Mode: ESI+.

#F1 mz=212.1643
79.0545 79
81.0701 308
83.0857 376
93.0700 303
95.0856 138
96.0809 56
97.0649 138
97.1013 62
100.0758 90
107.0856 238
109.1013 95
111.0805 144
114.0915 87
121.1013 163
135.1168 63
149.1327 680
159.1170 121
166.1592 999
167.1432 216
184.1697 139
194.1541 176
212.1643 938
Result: Ion formula C12H22NO2+; adduct and structure open. Retention 6.7 min.
Peak formulas, by exact mass: 212.1643 = C12H22NO2+ (precursor) | 194.1541 = C12H20NO+ | 184.1697 = C11H22NO+ | 167.1432 = C11H19O+ | 166.1592 = C11H20N+ | 159.1170 = C12H15+ | 149.1327 = C11H17+ | 135.1168 = C10H15+ | 121.1013 = C9H13+ | 114.0915 = C6H12NO+ | 111.0805 = C7H11O+ | 109.1013 = C8H13+ | 107.0856 = C8H11+ | 100.0758 = C5H10NO+ | 97.1013 = C7H13+ | 97.0649 = C6H9O+ | 96.0809 = C6H10N+ | 95.0856 = C7H11+ | 93.0700 = C7H9+ | 83.0857 = C6H11+ | 81.0701 = C6H9+ | 79.0545 = C6H7+

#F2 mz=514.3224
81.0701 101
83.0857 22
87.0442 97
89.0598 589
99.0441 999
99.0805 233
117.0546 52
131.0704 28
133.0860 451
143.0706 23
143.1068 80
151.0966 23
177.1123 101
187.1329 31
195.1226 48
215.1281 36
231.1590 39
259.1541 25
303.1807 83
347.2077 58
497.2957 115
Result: Likely formula C23H44O11 ([M+NH4]+, ion C23H48NO11+). Retention 6.6 min.
Peak formulas, by exact mass: 497.2957 = C23H45O11+ | 195.1226 = C8H19O5+ | 177.1123 = C8H17O4+ | 143.1068 = C8H15O2+ | 133.0860 = C6H13O3+ | 117.0546 = C5H9O3+ | 99.0805 = C6H11O+ | 99.0441 = C5H7O2+ | 89.0598 = C4H9O2+ | 87.0442 = C4H7O2+ | 81.0701 = C6H9+

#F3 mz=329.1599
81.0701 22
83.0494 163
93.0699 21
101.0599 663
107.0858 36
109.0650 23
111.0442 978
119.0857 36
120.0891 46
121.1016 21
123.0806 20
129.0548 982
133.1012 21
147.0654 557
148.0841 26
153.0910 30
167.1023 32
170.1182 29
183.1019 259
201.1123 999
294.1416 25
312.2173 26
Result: Ion formula C16H25O7+; adduct and structure open. Retention 6.8 min.
Peak formulas, by exact mass: 201.1123 = C10H17O4+ | 183.1019 = C10H15O3+ | 111.0442 = C6H7O2+ | 101.0599 = C5H9O2+ | 83.0494 = C5H7O+
Ranked candidates for C16H26O8 [M+H-H2O]+: 6-[4-(5-carboxypentanoyloxy)butoxy]-6-oxohexanoic acid, O=C(O)CCCCC(=O)OCCCCOC(=O)CCCCC(=O)O 16% | 6-[3-(5-carboxypentanoyloxy)butoxy]-6-oxohexanoic acid, CC(CCOC(=O)CCCCC(=O)O)OC(=O)CCCCC(=O)O 12% | CC(COC(=O)CCCCC(=O)O)COC(=O)CCCCC(=O)O 12% | other 60%

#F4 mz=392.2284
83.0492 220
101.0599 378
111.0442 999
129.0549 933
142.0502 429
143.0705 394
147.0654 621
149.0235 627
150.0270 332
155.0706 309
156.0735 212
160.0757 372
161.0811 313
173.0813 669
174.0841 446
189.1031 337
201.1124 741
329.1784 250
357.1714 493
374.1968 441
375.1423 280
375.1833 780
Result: Ion formula C18H34NO8+; adduct and structure open. Retention 6.8 min.
Peak formulas, by exact mass: 201.1124 = C10H17O4+ | 173.0813 = C8H13O4+ | 161.0811 = C7H13O4+ | 160.0757 = C10H10NO+ | 155.0706 = C8H11O3+ | 149.0235 = C8H5O3+ | 143.0705 = C7H11O3+ | 111.0442 = C6H7O2+ | 101.0599 = C5H9O2+ | 83.0492 = C5H7O+

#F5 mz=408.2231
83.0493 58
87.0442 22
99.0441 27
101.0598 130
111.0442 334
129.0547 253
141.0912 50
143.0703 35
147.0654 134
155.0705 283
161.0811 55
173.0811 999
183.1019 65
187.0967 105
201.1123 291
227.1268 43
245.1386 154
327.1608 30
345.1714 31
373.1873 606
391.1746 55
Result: Likely formula C18H30O9 ([M+NH4]+, ion C18H34NO9+). Retention 6.9 min.
Peak formulas, by exact mass: 245.1386 = C12H21O5+ | 201.1123 = C10H17O4+ | 187.0967 = C9H15O4+ | 183.1019 = C10H15O3+ | 173.0811 = C8H13O4+ | 161.0811 = C7H13O4+ | 155.0705 = C8H11O3+ | 141.0912 = C8H13O2+ | 111.0442 = C6H7O2+ | 101.0598 = C5H9O2+ | 83.0493 = C5H7O+
Ranked candidates for C18H30O9 [M+NH4]+: O=C(O)CCCCC(=O)OCCCCOC(=O)CCCCC(=O)OCCO (in silico) 13% | other 87%

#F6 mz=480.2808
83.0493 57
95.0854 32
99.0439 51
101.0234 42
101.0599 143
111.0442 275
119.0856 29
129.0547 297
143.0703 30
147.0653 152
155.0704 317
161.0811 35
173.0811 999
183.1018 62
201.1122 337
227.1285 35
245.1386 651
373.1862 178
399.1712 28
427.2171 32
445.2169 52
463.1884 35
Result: Likely formula C22H38O10 ([M+NH4]+, ion C22H42NO10+). Retention 7.4 min.
Peak formulas, by exact mass: 245.1386 = C12H21O5+ | 201.1122 = C10H17O4+ | 183.1018 = C10H15O3+ | 173.0811 = C8H13O4+ | 155.0704 = C8H11O3+ | 111.0442 = C6H7O2+ | 101.0599 = C5H9O2+ | 101.0234 = C4H5O3+ | 99.0439 = C5H7O2+ | 83.0493 = C5H7O+

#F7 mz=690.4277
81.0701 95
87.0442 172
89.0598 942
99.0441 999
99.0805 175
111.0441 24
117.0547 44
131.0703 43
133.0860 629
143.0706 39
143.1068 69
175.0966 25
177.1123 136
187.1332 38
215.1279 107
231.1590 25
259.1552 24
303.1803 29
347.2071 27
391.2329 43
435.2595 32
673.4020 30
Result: Likely formula C31H60O15 ([M+NH4]+, ion C31H64NO15+). Class: Organooxygen compounds. Retention 7.0 min.
Peak formulas, by exact mass: 215.1279 = C11H19O4+ | 177.1123 = C8H17O4+ | 143.1068 = C8H15O2+ | 133.0860 = C6H13O3+ | 131.0703 = C6H11O3+ | 117.0547 = C5H9O3+ | 99.0805 = C6H11O+ | 99.0441 = C5H7O2+ | 89.0598 = C4H9O2+ | 87.0442 = C4H7O2+ | 81.0701 = C6H9+
Ranked candidates for C31H60O15 [M+NH4]+: C#CCOCCOCCOCCOCCOCCOCCOCCOCCOCCOCCOCCOCCOCCOCCO 19% | C=CC(=O)OCCOCCOCCOCCOCCOCCOCCOCCOCCOCCOCCOCCOCCOCC 6% | other 75%

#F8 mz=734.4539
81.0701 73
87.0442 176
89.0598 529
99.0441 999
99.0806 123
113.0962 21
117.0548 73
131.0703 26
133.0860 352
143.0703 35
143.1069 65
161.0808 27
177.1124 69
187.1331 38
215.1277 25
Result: Likely formula C33H64O16 ([M+NH4]+, ion C33H68NO16+). Retention 7.1 min.
Peak formulas, by exact mass: 177.1124 = C8H17O4+ | 143.1069 = C8H15O2+ | 133.0860 = C6H13O3+ | 117.0548 = C5H9O3+ | 99.0806 = C6H11O+ | 99.0441 = C5H7O2+ | 89.0598 = C4H9O2+ | 87.0442 = C4H7O2+ | 81.0701 = C6H9+

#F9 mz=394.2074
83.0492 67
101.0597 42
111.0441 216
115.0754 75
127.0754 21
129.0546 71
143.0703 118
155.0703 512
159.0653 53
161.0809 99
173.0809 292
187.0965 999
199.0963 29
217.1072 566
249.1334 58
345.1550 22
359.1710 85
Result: Likely formula C17H28O9 ([M+NH4]+, ion C17H32NO9+). Retention 7.0 min.
Peak formulas, by exact mass: 359.1710 = C17H27O8+ | 249.1334 = C11H21O6+ | 217.1072 = C10H17O5+ | 187.0965 = C9H15O4+ | 173.0809 = C8H13O4+ | 161.0809 = C7H13O4+ | 159.0653 = C7H11O4+ | 155.0703 = C8H11O3+ | 143.0703 = C7H11O3+ | 115.0754 = C6H11O2+ | 111.0441 = C6H7O2+ | 101.0597 = C5H9O2+ | 83.0492 = C5H7O+
Ranked candidates for C17H28O9 [M+NH4]+: COC(=O)CCCCC(=O)OCCOCCOC(=O)CCCCC(=O)O (in silico) 14% | other 86%

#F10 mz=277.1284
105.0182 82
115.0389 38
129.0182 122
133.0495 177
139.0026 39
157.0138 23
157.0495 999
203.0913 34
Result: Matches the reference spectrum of Triethyl citrate. Formula C12H20O7, ion [M+H]+, structure CCOC(=O)CC(O)(CC(=O)OCC)C(=O)OCC. Stereochemistry is not determined. Retention 7.0 min.
Peak formulas, by exact mass: 203.0913 = C9H15O5+ | 157.0495 = C7H9O4+ | 133.0495 = C5H9O4+ | 129.0182 = C5H5O4+ | 115.0389 = C5H7O3+ | 105.0182 = C3H5O4+

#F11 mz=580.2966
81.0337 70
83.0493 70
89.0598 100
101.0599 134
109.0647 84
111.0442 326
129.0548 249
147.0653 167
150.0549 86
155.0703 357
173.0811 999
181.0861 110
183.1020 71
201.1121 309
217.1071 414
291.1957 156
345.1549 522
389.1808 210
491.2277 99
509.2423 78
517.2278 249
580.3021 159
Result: Likely formula C26H42O13 ([M+NH4]+, ion C26H46NO13+). Class: Carboxylic acids and derivatives. Retention 7.4 min.
Peak formulas, by exact mass: 580.3021 = C26H46NO13+ (precursor) | 517.2278 = C24H37O12+ | 491.2277 = C26H35O9+ | 389.1808 = C18H29O9+ | 345.1549 = C16H25O8+ | 291.1957 = C18H27O3+ | 217.1071 = C10H17O5+ | 201.1121 = C10H17O4+ | 183.1020 = C10H15O3+ | 181.0861 = C10H13O3+ | 173.0811 = C8H13O4+ | 155.0703 = C8H11O3+ | 150.0549 = C8H8NO2+ | 111.0442 = C6H7O2+ | 109.0647 = C7H9O+ | 101.0599 = C5H9O2+ | 89.0598 = C4H9O2+ | 83.0493 = C5H7O+ | 81.0337 = C5H5O+

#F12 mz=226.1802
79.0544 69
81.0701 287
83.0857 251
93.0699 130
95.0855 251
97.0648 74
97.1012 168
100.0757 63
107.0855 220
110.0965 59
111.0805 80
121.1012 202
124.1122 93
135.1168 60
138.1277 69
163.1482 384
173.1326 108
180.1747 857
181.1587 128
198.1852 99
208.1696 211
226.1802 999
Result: Level 3: related to the [M+H-H2O]+ ion of Brassylic acid, O=C(O)CCCCCCCCCCCC(=O)O, with +HN -O (-0.9840 Da). That gives C13H24NO2+. Most simply O replaced by NH (such as acid to amide), position undetermined. Treat the relationship as a lead only. Retention 7.4 min.
Peak formulas, by exact mass: 226.1802 = C13H24NO2+ (precursor) | 208.1696 = C13H22NO+ | 181.1587 = C12H21O+ | 180.1747 = C12H22N+ | 173.1326 = C13H17+ | 163.1482 = C12H19+ | 138.1277 = C9H16N+ | 135.1168 = C10H15+ | 124.1122 = C8H14N+ | 121.1012 = C9H13+ | 111.0805 = C7H11O+ | 110.0965 = C7H12N+ | 107.0855 = C8H11+ | 100.0757 = C5H10NO+ | 97.1012 = C7H13+ | 97.0648 = C6H9O+ | 95.0855 = C7H11+ | 93.0699 = C7H9+ | 83.0857 = C6H11+ | 81.0701 = C6H9+ | 79.0544 = C6H7+

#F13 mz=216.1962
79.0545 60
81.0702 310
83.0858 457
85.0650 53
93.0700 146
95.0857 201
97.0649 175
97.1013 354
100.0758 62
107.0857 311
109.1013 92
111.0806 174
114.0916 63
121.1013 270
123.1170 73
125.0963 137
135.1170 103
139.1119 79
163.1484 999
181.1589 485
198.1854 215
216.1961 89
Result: Ion formula C12H26NO2+; adduct and structure open. Retention 6.8 min.
Peak formulas, by exact mass: 216.1961 = C12H26NO2+ (precursor) | 198.1854 = C12H24NO+ | 181.1589 = C12H21O+ | 163.1484 = C12H19+ | 139.1119 = C9H15O+ | 135.1170 = C10H15+ | 123.1170 = C9H15+ | 121.1013 = C9H13+ | 114.0916 = C6H12NO+ | 111.0806 = C7H11O+ | 109.1013 = C8H13+ | 107.0857 = C8H11+ | 100.0758 = C5H10NO+ | 97.1013 = C7H13+ | 97.0649 = C6H9O+ | 95.0857 = C7H11+ | 93.0700 = C7H9+ | 85.0650 = C5H9O+ | 83.0858 = C6H11+ | 81.0702 = C6H9+ | 79.0545 = C6H7+

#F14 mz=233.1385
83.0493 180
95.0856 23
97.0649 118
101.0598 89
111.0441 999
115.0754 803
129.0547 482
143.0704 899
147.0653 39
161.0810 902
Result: Likely formula C11H20O5 ([M+H]+, ion C11H21O5+). Retention 6.8 min.
Peak formulas, by exact mass: 161.0810 = C7H13O4+ | 143.0704 = C7H11O3+ | 115.0754 = C6H11O2+ | 111.0441 = C6H7O2+ | 101.0598 = C5H9O2+ | 97.0649 = C6H9O+ | 83.0493 = C5H7O+
Ranked candidates for C11H20O5 [M+H]+: 6-O-(4-hydroxybutyl) 1-O-methyl hexanedioate, COC(=O)CCCCC(=O)OCCCCO 15% | 7-(4-hydroxybutoxy)-7-oxoheptanoic acid, O=C(O)CCCCCC(=O)OCCCCO 15% | neopentyl glycol adipate, CC(C)(CO)COC(=O)CCCCC(=O)O 3% | other 67%

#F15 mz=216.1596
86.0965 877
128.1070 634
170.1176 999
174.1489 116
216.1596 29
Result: Ethyl 3-(N-butylacetamido)propionate, CCCCN(CCC(=O)OCC)C(C)=O; C11H21NO3, [M+H]+. No standard was run. Retention 7.0 min.
Peak formulas, by exact mass: 216.1596 = C11H22NO3+ (precursor) | 174.1489 = C9H20NO2+ | 170.1176 = C9H16NO2+ | 128.1070 = C7H14NO+ (piece *CN(CCCC)C(C)=O) | 86.0965 = C5H12N+
Ranked candidates for C11H21NO3 [M+H]+: Ethyl 3-(N-butylacetamido)propionate, CCCCN(CCC(=O)OCC)C(C)=O 96% | other 4%

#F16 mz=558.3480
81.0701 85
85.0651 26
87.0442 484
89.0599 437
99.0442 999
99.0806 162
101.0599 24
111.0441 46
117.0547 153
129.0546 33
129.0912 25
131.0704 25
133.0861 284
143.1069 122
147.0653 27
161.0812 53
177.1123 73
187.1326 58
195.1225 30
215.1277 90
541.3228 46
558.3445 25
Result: Likely formula C25H48O12 ([M+NH4]+, ion C25H52NO12+). Retention 6.8 min.
Peak formulas, by exact mass: 558.3445 = C25H52NO12+ (precursor) | 541.3228 = C25H49O12+ | 215.1277 = C11H19O4+ | 187.1326 = C10H19O3+ | 177.1123 = C8H17O4+ | 161.0812 = C7H13O4+ | 143.1069 = C8H15O2+ | 133.0861 = C6H13O3+ | 117.0547 = C5H9O3+ | 111.0441 = C6H7O2+ | 99.0806 = C6H11O+ | 99.0442 = C5H7O2+ | 89.0599 = C4H9O2+ | 87.0442 = C4H7O2+ | 81.0701 = C6H9+

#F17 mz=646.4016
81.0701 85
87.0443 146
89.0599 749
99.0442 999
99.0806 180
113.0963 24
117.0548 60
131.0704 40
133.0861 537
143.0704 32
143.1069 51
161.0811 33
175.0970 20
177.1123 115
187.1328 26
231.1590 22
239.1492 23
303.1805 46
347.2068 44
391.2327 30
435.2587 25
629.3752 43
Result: Likely formula C29H56O14 ([M+NH4]+, ion C29H60NO14+). Class: Carboxylic acids and derivatives. Retention 6.9 min.
Peak formulas, by exact mass: 629.3752 = C29H57O14+ | 347.2068 = C17H31O7+ | 303.1805 = C15H27O6+ | 177.1123 = C8H17O4+ | 143.1069 = C8H15O2+ | 133.0861 = C6H13O3+ | 131.0704 = C6H11O3+ | 117.0548 = C5H9O3+ | 99.0806 = C6H11O+ | 99.0442 = C5H7O2+ | 89.0599 = C4H9O2+ | 87.0443 = C4H7O2+ | 81.0701 = C6H9+
Ranked candidates for C29H56O14 [M+NH4]+: C#CCOCCOCCOCCOCCOCCOCCOCCOCCOCCOCCOCCOCCOCCO 21% | other 79%

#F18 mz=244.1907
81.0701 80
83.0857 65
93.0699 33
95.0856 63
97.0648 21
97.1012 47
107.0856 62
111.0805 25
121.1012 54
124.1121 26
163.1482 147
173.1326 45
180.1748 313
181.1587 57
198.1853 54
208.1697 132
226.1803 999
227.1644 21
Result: Likely formula C13H25NO3 ([M+H]+, ion C13H26NO3+). Retention 7.4 min.
Peak formulas, by exact mass: 226.1803 = C13H24NO2+ | 208.1697 = C13H22NO+ | 198.1853 = C12H24NO+ | 181.1587 = C12H21O+ | 180.1748 = C12H22N+ | 173.1326 = C13H17+ | 163.1482 = C12H19+ | 121.1012 = C9H13+ | 107.0856 = C8H11+ | 97.1012 = C7H13+ | 95.0856 = C7H11+ | 83.0857 = C6H11+ | 81.0701 = C6H9+
Ranked candidates for C13H25NO3 [M+H]+: 13-amino-13-oxotridecanoic acid, NC(=O)CCCCCCCCCCCC(=O)O (in silico) 21% | other 79%

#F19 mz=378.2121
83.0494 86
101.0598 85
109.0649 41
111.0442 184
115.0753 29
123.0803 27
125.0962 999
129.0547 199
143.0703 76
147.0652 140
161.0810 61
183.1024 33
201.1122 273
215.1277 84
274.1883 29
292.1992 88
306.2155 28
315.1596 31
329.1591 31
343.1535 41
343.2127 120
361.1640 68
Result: Likely formula C17H28O8 ([M+NH4]+, ion C17H32NO8+). Retention 6.7 min.
Peak formulas, by exact mass: 215.1277 = C11H19O4+ | 201.1122 = C10H17O4+ | 161.0810 = C7H13O4+ | 143.0703 = C7H11O3+ | 125.0962 = C8H13O+ | 111.0442 = C6H7O2+ | 109.0649 = C7H9O+ | 101.0598 = C5H9O2+ | 83.0494 = C5H7O+

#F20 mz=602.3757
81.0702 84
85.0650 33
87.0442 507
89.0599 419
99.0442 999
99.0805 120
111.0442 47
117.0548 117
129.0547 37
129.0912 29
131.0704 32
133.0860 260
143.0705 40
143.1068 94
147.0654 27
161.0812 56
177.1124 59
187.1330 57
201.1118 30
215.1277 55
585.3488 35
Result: Likely formula C27H52O13 ([M+NH4]+, ion C27H56NO13+). Retention 6.9 min.
Peak formulas, by exact mass: 215.1277 = C11H19O4+ | 187.1330 = C10H19O3+ | 177.1124 = C8H17O4+ | 161.0812 = C7H13O4+ | 143.1068 = C8H15O2+ | 133.0860 = C6H13O3+ | 117.0548 = C5H9O3+ | 111.0442 = C6H7O2+ | 99.0805 = C6H11O+ | 99.0442 = C5H7O2+ | 89.0599 = C4H9O2+ | 87.0442 = C4H7O2+ | 81.0702 = C6H9+

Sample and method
Source given for the study: environmental samples
Mass spectrometer: Q Exactive
Study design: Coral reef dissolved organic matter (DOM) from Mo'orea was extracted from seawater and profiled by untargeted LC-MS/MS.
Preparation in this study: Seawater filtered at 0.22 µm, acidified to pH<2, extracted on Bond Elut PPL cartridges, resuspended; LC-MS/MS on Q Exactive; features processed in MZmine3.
Material: seawater DOM (PPL extract)
Setting: coral reef, Mo'orea
Method: Q Exactive LC-MS/MS, PPL extract
Dataset: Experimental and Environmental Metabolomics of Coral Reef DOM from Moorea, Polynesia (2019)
